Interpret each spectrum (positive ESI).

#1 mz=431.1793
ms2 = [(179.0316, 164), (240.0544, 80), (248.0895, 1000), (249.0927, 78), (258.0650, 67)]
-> No annotation. RT 2.1 min.

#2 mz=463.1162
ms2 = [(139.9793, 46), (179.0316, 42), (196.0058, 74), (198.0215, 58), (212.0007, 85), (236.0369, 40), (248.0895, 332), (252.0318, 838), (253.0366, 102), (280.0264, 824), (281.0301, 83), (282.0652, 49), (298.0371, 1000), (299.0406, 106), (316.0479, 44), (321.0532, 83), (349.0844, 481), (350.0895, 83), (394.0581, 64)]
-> No confident match or formula. RT 2.1 min.

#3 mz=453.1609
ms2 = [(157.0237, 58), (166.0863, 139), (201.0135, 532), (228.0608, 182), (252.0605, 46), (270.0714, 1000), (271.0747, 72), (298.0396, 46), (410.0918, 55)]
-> Unassigned. RT 2.1 min.

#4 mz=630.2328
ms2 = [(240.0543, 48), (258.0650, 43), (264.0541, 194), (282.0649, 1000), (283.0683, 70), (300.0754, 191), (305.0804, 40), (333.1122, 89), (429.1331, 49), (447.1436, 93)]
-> No annotation. RT 2.1 min.

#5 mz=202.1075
ms2 = [(70.0652, 1000, "C4H8N+"), (71.0492, 123, "C4H7O+"), (114.0551, 52, "C5H8NO2+ (loss of C4H8O2)"), (115.0391, 157, "C5H7O3+ (loss of C4H9NO)"), (119.0856, 45), (161.0304, 47), (183.1018, 45), (184.0967, 208, "C9H14NO3+ (loss of H2O)")]
-> Composition C9H16NO4+; not identified further. RT 2.2 min.

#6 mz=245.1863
ms2 = [(70.0652, 151, "C4H8N+"), (86.0964, 1000, "C5H12N+"), (96.0444, 51, "C5H6NO+"), (166.0863, 137), (180.1020, 68), (245.1853, 70, "C12H25N2O3+ precursor")]
-> Ion C12H25N2O3+, likely [M+H]+ of C12H24N2O3; structure open. RT 2.2 min.

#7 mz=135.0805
ms2 = [(55.0182, 45, "C3H3O+ (loss of C6H8)"), (69.0336, 373, "C4H5O+ (loss of C5H6)"), (79.0543, 1000, "C6H7+ (loss of C3H4O)"), (80.0576, 48), (91.0543, 195, "C7H7+ (loss of C2H4O)"), (93.0699, 114, "C7H9+ (loss of C2H2O)"), (95.0492, 93, "C6H7O+ (loss of C3H4)"), (105.0700, 53, "C8H9+ (loss of CH2O)"), (107.0492, 880, "C7H7O+ (loss of C2H4)"), (107.0855, 204, "C8H11+ (loss of CO)"), (108.0525, 57), (117.0699, 84, "C9H9+ (loss of H2O)"), (123.0442, 56), (125.0597, 82), (135.0805, 606, "C9H11O+ precursor")]
-> Composition C9H11O+; not identified further. RT 2.2 min.

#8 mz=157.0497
ms2 = [(55.0182, 66, "C3H3O+"), (55.0546, 102, "C4H7+"), (56.9651, 93), (58.0654, 199), (67.0544, 234, "C5H7+ (loss of C2H2O4)"), (69.0336, 1000, "C4H5O+ (loss of C3H4O3)"), (69.0700, 310, "C5H9+ (loss of C2O4)"), (70.0652, 55), (79.0543, 56, "C6H7+ (loss of CH2O4)"), (81.0699, 79), (83.0492, 221, "C5H7O+ (loss of C2H2O3)"), (83.0856, 102), (86.0965, 134), (87.0441, 44, "C4H7O2+ (loss of C3H2O2)"), (93.0700, 136), (95.0492, 256, "C6H7O+ (loss of CH2O3)"), (95.0856, 167), (96.0526, 50), (97.0285, 842, "C5H5O2+ (loss of C2H4O2)"), (97.0649, 284), (97.1013, 50), (101.0234, 42, "C4H5O3+ (loss of C3H4O)"), (111.0442, 166, "C6H7O2+ (loss of CH2O2)"), (111.0805, 185), (112.0757, 53), (113.0961, 104), (115.9641, 70), (121.0285, 59, "C7H5O2+ (loss of 2 H2O)"), (121.1012, 53), (125.0026, 134), (128.1071, 285), (138.0997, 50), (139.0391, 536, "C7H7O3+ (loss of H2O)"), (139.0754, 227), (139.1118, 98), (157.0495, 190, "C7H9O4+ precursor")]
-> C7H9O4+ fits the precursor and fragments; [M+H]+ of C7H8O4. Structure not assigned. RT 2.2 min.

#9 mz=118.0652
ms2 = [(53.0390, 67, "C4H5+ (loss of C4H3N)"), (57.0702, 43), (72.0444, 42), (72.0809, 305), (91.0543, 1000, "C7H7+ (loss of HCN)"), (95.0492, 134), (115.0543, 50), (118.0652, 533, "C8H8N+ precursor")]
-> Composition C8H8N+; not identified further. RT 2.2 min.

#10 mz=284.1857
ms2 = [(57.0702, 70, "C4H9+"), (69.0700, 57, "C5H9+"), (70.0652, 1000, "C4H8N+"), (71.0856, 62, "C5H11+"), (81.0699, 49, "C6H9+"), (83.0855, 47, "C6H11+"), (95.0856, 124, "C7H11+"), (97.1012, 42, "C7H13+"), (126.0914, 70, "C7H12NO+"), (141.0911, 117, "C8H13O2+"), (166.0863, 139, "C9H12NO2+"), (197.1172, 109, "C11H17O3+ (loss of C4H9NO)"), (266.0702, 42), (266.1751, 191, "C15H24NO3+ (loss of H2O)"), (267.1130, 50), (284.1863, 100, "C15H26NO4+ precursor")]
-> Composition C15H26NO4+; not identified further. RT 2.2 min.

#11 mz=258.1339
ms2 = [(70.0652, 1000, "C4H8N+"), (139.0391, 82, "C7H7O3+"), (226.1075, 106, "C11H16NO4+ (loss of CH4O)")]
-> Ion C12H20NO5+, likely [M+H]+ of C12H19NO5; structure open. RT 2.2 min.

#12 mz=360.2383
ms2 = [(70.0652, 78, "C4H8N+"), (76.0758, 100, "C3H10NO+"), (81.0699, 85, "C6H9+"), (84.0808, 59, "C5H10N+"), (86.0965, 56, "C5H12N+"), (116.1070, 1000, "C6H14NO+"), (123.1169, 231, "C9H15+"), (132.1021, 50, "C6H14NO2+"), (142.1227, 48, "C8H16NO+"), (145.0497, 65, "C6H9O4+"), (189.0185, 72), (201.1240, 41), (216.1230, 130, "C10H18NO4+"), (296.9693, 96), (360.2380, 641, "C18H34NO6+ precursor")]
-> Ion C18H34NO6+, likely [M+H]+ of C18H33NO6; structure open. RT 2.2 min.

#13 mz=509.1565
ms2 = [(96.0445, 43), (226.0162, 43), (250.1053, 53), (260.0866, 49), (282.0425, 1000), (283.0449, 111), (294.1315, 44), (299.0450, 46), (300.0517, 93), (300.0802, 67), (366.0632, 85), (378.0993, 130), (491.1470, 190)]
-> Unknown. RT 2.2 min.

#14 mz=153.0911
ms2 = [(55.0182, 88, "C3H3O+ (loss of C6H10O)"), (55.0546, 135, "C4H7+ (loss of C5H6O2)"), (56.9651, 58), (65.0388, 71, "C5H5+ (loss of C4H8O2)"), (67.0544, 160, "C5H7+ (loss of C4H6O2)"), (69.0336, 141, "C4H5O+ (loss of C5H8O)"), (69.0700, 70, "C5H9+ (loss of C4H4O2)"), (71.0493, 59, "C4H7O+ (loss of C5H6O)"), (79.0543, 395, "C6H7+ (loss of C3H6O2)"), (81.0700, 173, "C6H9+ (loss of C3H4O2)"), (83.0492, 244, "C5H7O+ (loss of C4H6O)"), (85.0284, 64, "C4H5O2+ (loss of C5H8)"), (91.0542, 71, "C7H7+ (loss of C2H6O2)"), (93.0335, 120, "C6H5O+ (loss of C3H8O)"), (93.0699, 419, "C7H9+ (loss of C2H4O2)"), (95.0492, 185, "C6H7O+ (loss of C3H6O)"), (97.0285, 440, "C5H5O2+ (loss of C4H8)"), (97.0649, 271, "C6H9O+ (loss of C3H4O)"), (107.0492, 474, "C7H7O+ (loss of C2H6O)"), (107.0856, 560, "C8H11+ (loss of CH2O2)"), (109.0649, 282, "C7H9O+ (loss of C2H4O)"), (109.1013, 64, "C8H13+ (loss of CO2)"), (110.0601, 665), (111.0441, 747, "C6H7O2+ (loss of C3H6)"), (111.0634, 110), (111.0804, 309, "C7H11O+ (loss of C2H2O)"), (111.9684, 75), (115.0390, 59), (125.0235, 65), (125.0598, 657, "C7H9O2+ (loss of C2H4)"), (125.0961, 266, "C8H13O+ (loss of CO)"), (126.0914, 77), (135.0442, 157), (135.0805, 414, "C9H11O+ (loss of H2O)"), (136.0392, 60), (153.0910, 1000, "C9H13O2+ precursor")]
-> Composition C9H13O2+; not identified further. RT 2.3 min.

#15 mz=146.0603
ms2 = [(69.0336, 12, "C4H5O+ (loss of C5H3N)"), (71.0492, 11), (85.0285, 12), (87.0441, 9), (91.0543, 102, "C7H7+ (loss of C2HNO)"), (99.0442, 46), (100.0757, 14), (100.1121, 33), (103.0545, 11, "C8H7+ (loss of HNCO)"), (105.0701, 26), (117.0699, 20), (118.0652, 193, "C8H8N+ (loss of CO)"), (119.0492, 23, "C8H7O+ (loss of HCN)"), (119.0856, 32), (122.0194, 60), (123.9644, 8), (124.0150, 10), (127.0394, 11), (128.0495, 11, "C9H6N+ (loss of H2O)"), (129.0697, 15), (146.0602, 1000, "C9H8NO+ precursor")]
-> Composition C9H8NO+; not identified further. RT 2.3 min.

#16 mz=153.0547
ms2 = [(55.0182, 44, "C3H3O+ (loss of C5H6O2)"), (55.0546, 57, "C4H7+ (loss of C4H2O3)"), (65.0388, 118, "C5H5+ (loss of C3H4O3)"), (67.0544, 86, "C5H7+ (loss of C3H2O3)"), (69.0336, 77, "C4H5O+ (loss of C4H4O2)"), (79.0543, 203, "C6H7+ (loss of C2H2O3)"), (81.0699, 82, "C6H9+ (loss of C2O3)"), (83.0492, 117, "C5H7O+ (loss of C3H2O2)"), (93.0335, 189, "C6H5O+ (loss of C2H4O2)"), (93.0699, 206), (95.0492, 90, "C6H7O+ (loss of C2H2O2)"), (97.0285, 211, "C5H5O2+ (loss of C3H4O)"), (97.0648, 279, "C6H9O+ (loss of C2O2)"), (107.0492, 224, "C7H7O+ (loss of CH2O2)"), (107.0856, 273), (109.0649, 153, "C7H9O+ (loss of CO2)"), (110.0363, 54), (110.0601, 422), (111.0441, 942, "C6H7O2+ (loss of C2H2O)"), (111.0804, 142), (112.0475, 40), (121.0284, 43, "C7H5O2+ (loss of CH4O)"), (125.0598, 1000, "C7H9O2+ (loss of CO)"), (125.0960, 129), (126.0631, 48), (135.0443, 79, "C8H7O2+ (loss of H2O)"), (135.0805, 201), (153.0547, 467, "C8H9O3+ precursor")]
-> Composition C8H9O3+; not identified further. RT 2.3 min.

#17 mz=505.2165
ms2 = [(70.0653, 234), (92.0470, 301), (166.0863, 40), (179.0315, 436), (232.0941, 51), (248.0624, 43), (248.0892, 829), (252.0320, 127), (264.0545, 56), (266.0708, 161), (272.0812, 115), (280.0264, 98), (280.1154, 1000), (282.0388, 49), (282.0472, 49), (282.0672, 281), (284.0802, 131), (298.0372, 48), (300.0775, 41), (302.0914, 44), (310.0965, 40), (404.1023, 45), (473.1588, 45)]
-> No annotation. RT 2.3 min.

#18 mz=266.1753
ms2 = [(69.0700, 51, "C5H9+"), (70.0652, 1000, "C4H8N+"), (72.0809, 45, "C4H10N+"), (81.0700, 81, "C6H9+"), (83.0856, 41, "C6H11+"), (95.0856, 180, "C7H11+"), (96.0445, 103, "C5H6NO+"), (98.0601, 139, "C5H8NO+"), (99.0441, 234, "C5H7O2+"), (102.0915, 67, "C5H12NO+"), (110.0601, 95, "C6H8NO+"), (123.0804, 50, "C8H11O+"), (123.1168, 53, "C9H15+"), (141.0910, 224, "C8H13O2+"), (152.1070, 118, "C9H14NO+"), (180.1017, 46, "C10H14NO2+ (loss of C5H10O)"), (197.1172, 61, "C11H17O3+ (loss of C4H7N)"), (223.0867, 542), (248.1643, 134, "C15H22NO2+ (loss of H2O)"), (249.1022, 215), (266.1753, 690, "C15H24NO3+ precursor")]
-> Composition C15H24NO3+; not identified further. RT 2.3 min.

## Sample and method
Source given for the study: Alternaria
Instrument: Q Exactive
Extract: ethyl acetate
Time: 3 weeks
Material: fungal culture extract
Method: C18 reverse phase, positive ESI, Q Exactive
Title: Chemical and Genetic Fungal Diversity
Keywords: LCMS, ALTERNARIA
MassIVE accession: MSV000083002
